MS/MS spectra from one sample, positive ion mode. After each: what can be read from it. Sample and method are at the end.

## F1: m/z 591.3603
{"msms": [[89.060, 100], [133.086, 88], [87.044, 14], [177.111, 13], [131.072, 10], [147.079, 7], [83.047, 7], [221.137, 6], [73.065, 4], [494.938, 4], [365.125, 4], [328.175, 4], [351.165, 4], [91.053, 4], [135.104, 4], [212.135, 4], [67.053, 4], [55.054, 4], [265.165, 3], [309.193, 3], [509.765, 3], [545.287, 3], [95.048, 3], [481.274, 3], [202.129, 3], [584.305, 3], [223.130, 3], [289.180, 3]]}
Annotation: [M+H]+ of C26H54O14. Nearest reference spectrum HO-PEG13-OH, OCCOCCOCCOCCOCCOCCOCCOCCOCCOCCOCCOCCOCCO; the fit is partial, so an isomer is as likely. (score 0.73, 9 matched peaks). RT 561 s.
Peak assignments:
- 87.044: C4H7O2+
- 89.060: C4H9O2+
- 133.086: C6H13O3+
- 177.111: C8H17O4+
- 265.165: C12H25O6+

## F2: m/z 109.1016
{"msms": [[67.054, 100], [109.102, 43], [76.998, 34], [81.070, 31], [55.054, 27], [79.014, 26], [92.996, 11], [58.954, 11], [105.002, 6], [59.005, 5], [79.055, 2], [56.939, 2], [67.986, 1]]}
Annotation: Ion formula C8H13+; adduct and structure open. (p = 0.99). RT 567 s.
Peak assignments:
- 55.054: C4H7+
- 67.054: C5H7+
- 81.070: C6H9+
- 109.102: C8H13+ (precursor)

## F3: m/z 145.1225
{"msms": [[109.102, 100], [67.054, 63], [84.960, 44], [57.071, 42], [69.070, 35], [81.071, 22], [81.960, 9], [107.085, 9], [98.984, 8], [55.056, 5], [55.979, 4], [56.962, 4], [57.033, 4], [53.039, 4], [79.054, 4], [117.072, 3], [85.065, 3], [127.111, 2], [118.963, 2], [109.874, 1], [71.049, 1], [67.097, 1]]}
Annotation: C8H17O2+; most likely C8H16O2 as [M+H]+. No structure assigned. (p = 0.93). RT 569 s.
Peak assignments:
- 57.071: C4H9+
- 67.054: C5H7+
- 69.070: C5H9+
- 109.102: C8H13+

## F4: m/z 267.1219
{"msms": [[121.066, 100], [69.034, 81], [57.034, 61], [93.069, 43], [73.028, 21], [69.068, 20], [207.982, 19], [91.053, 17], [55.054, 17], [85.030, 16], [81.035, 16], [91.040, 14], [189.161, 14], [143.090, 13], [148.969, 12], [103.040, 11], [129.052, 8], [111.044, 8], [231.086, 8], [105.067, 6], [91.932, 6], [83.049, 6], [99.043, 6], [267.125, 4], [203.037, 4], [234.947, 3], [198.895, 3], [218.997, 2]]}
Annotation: Ion formula C14H19O5+; adduct and structure open. (p = 1.00). RT 801 s.
Peak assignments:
- 55.054: C4H7+
- 57.034: C3H5O+
- 69.034: C4H5O+
- 73.028: C3H5O2+
- 83.049: C5H7O+
- 93.069: C7H9+
- 99.043: C5H7O2+
- 103.040: C4H7O3+
- 111.044: C6H7O2+
- 121.066: C8H9O+
- 267.125: C14H19O5+ (precursor)
Ranked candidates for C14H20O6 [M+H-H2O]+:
- Cc1ccc(C2OC(CO)C(O)C(C(O)CO)O2)cc1: 0.06
- Cc1ccc(C2OCC(O)C(C(O)C(O)CO)O2)cc1: 0.06
- not listed: 0.88

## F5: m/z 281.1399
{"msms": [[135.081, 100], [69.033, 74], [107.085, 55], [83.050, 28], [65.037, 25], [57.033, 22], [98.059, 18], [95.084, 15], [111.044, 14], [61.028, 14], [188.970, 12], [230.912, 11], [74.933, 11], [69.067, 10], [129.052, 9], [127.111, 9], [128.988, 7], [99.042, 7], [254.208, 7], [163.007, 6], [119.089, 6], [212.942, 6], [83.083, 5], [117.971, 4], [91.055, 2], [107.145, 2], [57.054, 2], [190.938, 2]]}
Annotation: Ion formula C15H21O5+; adduct and structure open. (p = 1.00). RT 865 s.
Peak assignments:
- 57.033: C3H5O+
- 61.028: C2H5O2+
- 69.033: C4H5O+
- 83.050: C5H7O+
- 107.085: C8H11+
- 111.044: C6H7O2+
- 127.111: C8H15O+
- 135.081: C9H11O+
Ranked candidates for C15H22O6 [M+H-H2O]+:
- Cc1ccc(C2OC(CO)C(O)C(C(O)CO)O2)cc1C: 0.18
- Cc1ccc(C2OCC(O)C(C(O)C(O)CO)O2)cc1C: 0.08
- not listed: 0.74

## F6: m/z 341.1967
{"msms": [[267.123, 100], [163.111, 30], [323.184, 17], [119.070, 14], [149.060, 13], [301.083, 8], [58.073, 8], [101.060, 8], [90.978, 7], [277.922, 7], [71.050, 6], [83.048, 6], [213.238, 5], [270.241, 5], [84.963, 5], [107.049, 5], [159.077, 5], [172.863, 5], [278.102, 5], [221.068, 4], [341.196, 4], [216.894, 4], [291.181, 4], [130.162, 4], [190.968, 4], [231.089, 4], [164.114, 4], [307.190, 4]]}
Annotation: C18H29O6+; most likely C18H28O6 as [M+H]+. No structure assigned. Likely class: Benzene and substituted derivatives. (p = 0.92). RT 868 s.
Peak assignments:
- 71.050: C4H7O+
- 101.060: C5H9O2+
- 107.049: C7H7O+
- 119.070: C5H11O3+
- 149.060: C9H9O2+
- 163.111: C11H15O+
- 267.123: C14H19O5+
- 291.181: C14H27O6+
- 323.184: C18H27O5+
- 341.196: C18H29O6+ (precursor)
Ranked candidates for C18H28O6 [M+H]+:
- CC(C)(C)c1cc(CCC(=O)OCC(CO)(CO)CO)ccc1O (in silico): 0.21
- not listed: 0.79

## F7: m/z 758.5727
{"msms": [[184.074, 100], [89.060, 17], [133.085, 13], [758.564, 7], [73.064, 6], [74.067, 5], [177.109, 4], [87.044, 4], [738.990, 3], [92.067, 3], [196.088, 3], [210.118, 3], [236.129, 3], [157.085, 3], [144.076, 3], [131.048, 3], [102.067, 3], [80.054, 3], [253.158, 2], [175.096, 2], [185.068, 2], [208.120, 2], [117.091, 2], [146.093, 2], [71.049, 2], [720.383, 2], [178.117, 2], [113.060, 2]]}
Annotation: Lipid: PC 34:2 (C42H80NO8P, [M+H]+). RT 875 s.
Peak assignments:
- 73.064: C4H9O+
- 184.074: C5H15NO4P+
- 758.564: C42H81NO8P+ (precursor)

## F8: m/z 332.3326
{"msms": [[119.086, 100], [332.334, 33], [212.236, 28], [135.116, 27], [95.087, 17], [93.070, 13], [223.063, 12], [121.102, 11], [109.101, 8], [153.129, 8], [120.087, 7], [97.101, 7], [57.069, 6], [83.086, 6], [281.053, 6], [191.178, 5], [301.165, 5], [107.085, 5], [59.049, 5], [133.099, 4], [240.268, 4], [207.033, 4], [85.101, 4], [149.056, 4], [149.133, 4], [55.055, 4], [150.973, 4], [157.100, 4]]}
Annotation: C23H42N+; most likely C23H42N as [M]+. No structure assigned. (p = 0.94). RT 910 s.
Peak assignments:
- 57.069: C4H9+
- 83.086: C6H11+
- 93.070: C7H9+
- 97.101: C7H13+
- 107.085: C8H11+
- 109.101: C8H13+
- 119.086: C9H11+
- 135.116: C10H15+
- 240.268: C16H34N+
- 332.334: C23H42N+ (precursor)
Ranked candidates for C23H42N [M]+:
- dodecyl-[(4-ethylphenyl)methyl]-dimethylazanium, CCCCCCCCCCCC[N+](C)(C)Cc1ccc(CC)cc1: 0.48
- not listed: 0.52

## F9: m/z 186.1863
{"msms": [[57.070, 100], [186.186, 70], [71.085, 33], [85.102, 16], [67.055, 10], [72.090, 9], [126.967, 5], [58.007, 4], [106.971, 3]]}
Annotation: Ion formula C11H24NO+; adduct and structure open. (p = 1.00). RT 932 s.
Peak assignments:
- 57.070: C4H9+
- 67.055: C5H7+
- 71.085: C5H11+
- 186.186: C11H24NO+ (precursor)

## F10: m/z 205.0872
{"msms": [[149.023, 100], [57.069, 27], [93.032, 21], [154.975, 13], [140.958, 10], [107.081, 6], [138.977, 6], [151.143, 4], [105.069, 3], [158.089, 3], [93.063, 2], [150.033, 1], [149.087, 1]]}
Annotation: Ion formula C12H13O3+; adduct and structure open. (p = 0.99). RT 940 s.
Peak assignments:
- 57.069: C4H9+
- 93.032: C6H5O+
- 149.023: C8H5O3+
Ranked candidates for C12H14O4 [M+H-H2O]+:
- Diethyl phthalate, CCOC(=O)c1ccccc1C(=O)OCC: 0.16
- Monobutyl phthalate, CCCCOC(=O)c1ccccc1C(=O)O: 0.09
- not listed: 0.75

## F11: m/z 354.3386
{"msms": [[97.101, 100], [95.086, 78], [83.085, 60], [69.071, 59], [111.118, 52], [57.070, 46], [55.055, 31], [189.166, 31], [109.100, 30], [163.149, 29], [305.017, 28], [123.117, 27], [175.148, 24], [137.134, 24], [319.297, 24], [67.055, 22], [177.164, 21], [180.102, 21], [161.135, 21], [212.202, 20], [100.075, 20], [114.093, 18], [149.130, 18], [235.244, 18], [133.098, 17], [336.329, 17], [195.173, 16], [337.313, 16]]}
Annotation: Ion formula probably C22H44NO2+. (p = 0.88). RT 955 s.
Peak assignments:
- 55.055: C4H7+
- 57.070: C4H9+
- 67.055: C5H7+
- 83.085: C6H11+
- 95.086: C7H11+
- 97.101: C7H13+
- 111.118: C8H15+
- 123.117: C9H15+
- 137.134: C10H17+
- 163.149: C12H19+
- 175.148: C13H19+
- 177.164: C13H21+

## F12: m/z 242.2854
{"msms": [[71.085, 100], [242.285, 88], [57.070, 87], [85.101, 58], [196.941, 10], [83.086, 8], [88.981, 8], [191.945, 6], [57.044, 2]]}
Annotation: Ion formula C16H36N+; adduct and structure open. Likely class: Organonitrogen compounds. (p = 1.00). RT 957 s.
Peak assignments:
- 57.070: C4H9+
- 71.085: C5H11+
- 83.086: C6H11+
- 85.101: C6H13+
- 242.285: C16H36N+ (precursor)

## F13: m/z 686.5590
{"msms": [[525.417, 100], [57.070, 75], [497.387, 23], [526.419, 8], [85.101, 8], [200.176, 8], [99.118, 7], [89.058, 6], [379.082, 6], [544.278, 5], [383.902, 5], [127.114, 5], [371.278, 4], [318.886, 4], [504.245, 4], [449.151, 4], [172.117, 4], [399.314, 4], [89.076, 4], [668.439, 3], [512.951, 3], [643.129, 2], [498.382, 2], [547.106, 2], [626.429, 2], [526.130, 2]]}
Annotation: C39H76NO8+; most likely C39H72O8 as [M+NH4]+. No structure assigned. (p = 0.96). RT 958 s.
Peak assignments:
- 57.070: C4H9+
- 85.101: C6H13+
- 99.118: C7H15+
- 371.278: C21H39O5+
- 497.387: C29H53O6+
- 525.417: C31H57O6+
Ranked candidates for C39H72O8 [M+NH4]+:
- CCCCCCCCCC(=O)OCC(COC(=O)C(CC)CCCC)(COC(=O)C(CC)CCCC)COC(=O)C(CC)CCCC (in silico): 0.13
- not listed: 0.87

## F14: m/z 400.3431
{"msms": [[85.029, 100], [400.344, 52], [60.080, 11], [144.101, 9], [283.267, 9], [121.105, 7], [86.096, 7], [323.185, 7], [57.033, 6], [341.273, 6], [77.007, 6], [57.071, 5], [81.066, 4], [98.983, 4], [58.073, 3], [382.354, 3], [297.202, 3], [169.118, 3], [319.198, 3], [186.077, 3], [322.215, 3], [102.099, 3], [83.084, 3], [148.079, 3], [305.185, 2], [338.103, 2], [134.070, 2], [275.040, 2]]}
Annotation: Ion formula C23H46NO4+; adduct and structure open. (p = 1.00). RT 966 s.
Peak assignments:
- 57.033: C3H5O+
- 57.071: C4H9+
- 60.080: C3H10N+
- 85.029: C4H5O2+
- 86.096: C5H12N+
- 400.344: C23H46NO4+ (precursor)

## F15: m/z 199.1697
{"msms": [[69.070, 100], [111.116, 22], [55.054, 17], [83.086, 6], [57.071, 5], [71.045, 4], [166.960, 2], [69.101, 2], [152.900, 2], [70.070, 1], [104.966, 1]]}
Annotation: Ion formula C12H23O2+; adduct and structure open. (p = 1.00). RT 981 s.
Peak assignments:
- 55.054: C4H7+
- 57.071: C4H9+
- 69.070: C5H9+
- 83.086: C6H11+
- 111.116: C8H15+
Ranked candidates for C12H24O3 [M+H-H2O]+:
- CC(C)C(=O)OCC(C)(C)C(O)C(C)C: 0.11
- not listed: 0.89

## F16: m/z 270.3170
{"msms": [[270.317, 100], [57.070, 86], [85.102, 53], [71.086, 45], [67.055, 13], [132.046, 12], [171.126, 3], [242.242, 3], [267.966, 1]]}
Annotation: Ion formula C18H40N+; adduct and structure open. Likely class: Organonitrogen compounds. (p = 1.00). RT 993 s.
Peak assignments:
- 57.070: C4H9+
- 71.086: C5H11+
- 85.102: C6H13+
- 270.317: C18H40N+ (precursor)

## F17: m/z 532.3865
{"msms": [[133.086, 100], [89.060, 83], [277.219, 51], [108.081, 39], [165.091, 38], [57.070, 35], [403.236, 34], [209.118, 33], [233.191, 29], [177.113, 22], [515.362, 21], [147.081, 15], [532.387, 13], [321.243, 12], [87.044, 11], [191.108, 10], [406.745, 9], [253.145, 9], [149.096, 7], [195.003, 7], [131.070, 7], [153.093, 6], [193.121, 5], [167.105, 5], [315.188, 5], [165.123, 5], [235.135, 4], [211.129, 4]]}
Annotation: Ion formula C28H54NO8+; adduct and structure open. Likely class: Benzene and substituted derivatives. (p = 1.00). RT 994 s.
Peak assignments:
- 57.070: C4H9+
- 87.044: C4H7O2+
- 131.070: C6H11O3+
- 147.081: C10H11O+
- 149.096: C10H13O+
- 165.091: C10H13O2+
- 191.108: C12H15O2+
- 209.118: C12H17O3+
- 233.191: C16H25O+
- 253.145: C14H21O4+
- 532.387: C28H54NO8+ (precursor)

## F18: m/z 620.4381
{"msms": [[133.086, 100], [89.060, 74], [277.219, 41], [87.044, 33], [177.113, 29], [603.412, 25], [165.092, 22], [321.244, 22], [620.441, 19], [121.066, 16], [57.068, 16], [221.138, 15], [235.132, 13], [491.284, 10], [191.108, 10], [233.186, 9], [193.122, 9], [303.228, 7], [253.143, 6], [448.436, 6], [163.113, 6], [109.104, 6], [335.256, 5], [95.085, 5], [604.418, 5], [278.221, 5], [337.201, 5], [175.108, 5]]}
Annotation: C32H62NO10+; most likely C32H58O10 as [M+NH4]+. No structure assigned. (p = 0.96). RT 996 s.
Peak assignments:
- 87.044: C4H7O2+
- 89.060: C4H9O2+
- 95.085: C7H11+
- 121.066: C8H9O+
- 133.086: C6H13O3+
- 165.092: C10H13O2+
- 177.113: C8H17O4+
- 193.122: C12H17O2+
- 221.138: C10H21O5+
- 235.132: C14H19O3+
- 253.143: C14H21O4+
- 321.244: C20H33O3+
- 337.201: C19H29O5+
- 491.284: C24H43O10+
- 603.412: C32H59O10+
- 620.441: C32H62NO10+ (precursor)
Ranked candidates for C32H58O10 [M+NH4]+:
- Igepal CA, CC(C)(C)CC(C)(C)c1ccc(OCCOCCOCCOCCOCCOCCOCCOCCOCCO)cc1: 0.48
- CCCCCCCCc1ccc(OCCOCCOCCOCCOCCOCCOCCOCCOCCO)cc1: 0.10
- not listed: 0.42

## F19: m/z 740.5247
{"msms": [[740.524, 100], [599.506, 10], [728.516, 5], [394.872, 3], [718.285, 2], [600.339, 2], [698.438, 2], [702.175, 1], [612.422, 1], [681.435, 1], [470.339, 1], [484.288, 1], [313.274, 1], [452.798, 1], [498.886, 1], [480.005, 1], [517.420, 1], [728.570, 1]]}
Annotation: Fragments are those of a phosphatidylethanolamine. Mass fits PE 36:4, C41H74NO8P, as [M+H]+. RT 1000 s.
Peak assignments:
- 313.274: C19H37O3+
- 470.339: C26H49NO4P+
- 599.506: C39H67O4+
- 740.524: C41H75NO8P+ (precursor)

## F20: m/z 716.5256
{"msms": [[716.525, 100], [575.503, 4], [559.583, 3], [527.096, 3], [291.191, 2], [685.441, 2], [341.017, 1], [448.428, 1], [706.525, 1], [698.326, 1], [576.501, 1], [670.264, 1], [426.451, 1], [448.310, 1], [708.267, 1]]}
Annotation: Fragments are those of a phosphatidylethanolamine. Mass fits PE 34:2, C39H74NO8P, as [M+H]+. RT 1002 s.
Peak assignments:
- 575.503: C37H67O4+
- 576.501: C36H66NO4+
- 716.525: C39H75NO8P+ (precursor)

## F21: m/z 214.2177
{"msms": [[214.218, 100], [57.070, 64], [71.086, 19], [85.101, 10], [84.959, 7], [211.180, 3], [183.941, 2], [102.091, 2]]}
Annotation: Ion formula C13H28NO+; adduct and structure open. (p = 1.00). RT 1005 s.
Peak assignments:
- 57.070: C4H9+
- 71.086: C5H11+
- 85.101: C6H13+
- 214.218: C13H28NO+ (precursor)

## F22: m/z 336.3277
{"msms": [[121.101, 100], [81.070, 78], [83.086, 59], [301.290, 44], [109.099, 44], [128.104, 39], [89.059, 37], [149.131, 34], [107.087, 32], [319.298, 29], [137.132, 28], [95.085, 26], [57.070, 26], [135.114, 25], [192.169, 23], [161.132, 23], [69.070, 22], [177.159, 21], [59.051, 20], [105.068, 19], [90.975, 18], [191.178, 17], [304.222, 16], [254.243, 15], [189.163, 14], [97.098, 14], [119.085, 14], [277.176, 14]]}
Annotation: Ion formula C22H42NO+; adduct and structure open. (p = 0.96). RT 1009 s.
Peak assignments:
- 57.070: C4H9+
- 69.070: C5H9+
- 81.070: C6H9+
- 83.086: C6H11+
- 95.085: C7H11+
- 119.085: C9H11+
- 121.101: C9H13+
- 137.132: C10H17+
- 161.132: C12H17+
- 301.290: C22H37+
- 319.298: C22H39O+

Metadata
Organism or sample type: Mus musculus
Acquired on: 6545 Q-TOF LC/MS
Study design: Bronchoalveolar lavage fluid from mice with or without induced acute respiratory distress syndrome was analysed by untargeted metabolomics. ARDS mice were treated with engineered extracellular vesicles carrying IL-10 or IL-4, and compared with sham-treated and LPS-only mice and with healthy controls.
Latitude and longitude as deposited: 40.00 N, 83.02 W
Extract: chloroform-methanol-water (1:3:1)
Health: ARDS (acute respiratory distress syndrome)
Material: bronchoalveolar lavage fluid
Treatment: IL-4 engineered extracellular vesicles
Project: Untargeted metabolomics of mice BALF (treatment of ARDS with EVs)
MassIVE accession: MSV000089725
